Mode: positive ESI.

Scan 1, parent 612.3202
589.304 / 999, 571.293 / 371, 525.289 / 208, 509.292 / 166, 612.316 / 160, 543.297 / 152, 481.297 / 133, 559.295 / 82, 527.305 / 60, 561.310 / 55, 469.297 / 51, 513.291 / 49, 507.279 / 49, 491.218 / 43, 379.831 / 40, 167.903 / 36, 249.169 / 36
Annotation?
No confident match or formula. It comes off at 6.1 min.

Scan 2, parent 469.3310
191.179 / 999 "C14H23+", 187.148 / 973 "C14H19+", 173.132 / 834 "C13H17+", 159.117 / 761 "C12H15+", 199.148 / 670 "C15H19+", 95.086 / 646 "C7H11+", 121.101 / 625 "C9H13+", 145.101 / 569 "C11H13+", 119.086 / 527 "C9H11+", 163.148 / 506 "C12H19+", 189.164 / 482 "C14H21+", 215.143 / 475 "C15H19O+", 109.101 / 473 "C8H13+", 157.101 / 463 "C12H13+", 197.132 / 451 "C15H17+", 107.086 / 437 "C8H11+", 185.133 / 412 "C14H17+", 135.117 / 390 "C10H15+", 133.101 / 376 "C10H13+", 203.143 / 348 "C14H19O+", 161.132 / 340 "C12H17+", 261.148 / 330
What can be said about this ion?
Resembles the [M+H]+ spectrum of Machaerogenin (CC1(CO)CC2C3=CCC4C5(C)CCC(O)C(C)(C)C5CCC4(C)C3(C)CCC23CC1OC3=O, m/z 471.3469); the precursor differs by -H2. Formula C30H44O4, [M+H]+. Likely change: two fewer hydrogens (one more ring or double bond). The link is tentative. It comes off at 6.1 min.

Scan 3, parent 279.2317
81.070 / 999 "C6H9+", 95.086 / 946 "C7H11+", 109.102 / 397 "C8H13+", 123.117 / 202 "C9H15+", 279.232 / 202 "C18H31O2+ (precursor)", 137.132 / 130 "C10H17+", 173.132 / 107, 107.086 / 101 "C8H11+", 121.101 / 98 "C9H13+", 135.117 / 93 "C10H15+", 93.070 / 92 "C7H9+", 79.055 / 81 "C6H7+", 159.117 / 72, 131.086 / 69 "C10H11+", 149.133 / 65 "C11H17+", 187.148 / 49, 147.117 / 48 "C11H15+", 133.101 / 47 "C10H13+", 151.148 / 47 "C11H19+", 83.086 / 46 "C6H11+", 261.221 / 43 "C18H29O+", 145.101 / 42 "C11H13+"
Which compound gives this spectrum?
[M+H]+ of FA 18:3, C18H30O2; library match, given at the level the spectrum supports. The chain is known only by its carbons and double bonds. Belongs to fatty acid. It comes off at 6.1 min.

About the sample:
Species: Stachytarpheta cayennensis
Instrument: Q Exactive
Latitude and longitude as deposited: 21.62 N, 158.02 W
Method: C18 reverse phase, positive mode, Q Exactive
Material: plant
Extract: methanol-water (4:1)
Title: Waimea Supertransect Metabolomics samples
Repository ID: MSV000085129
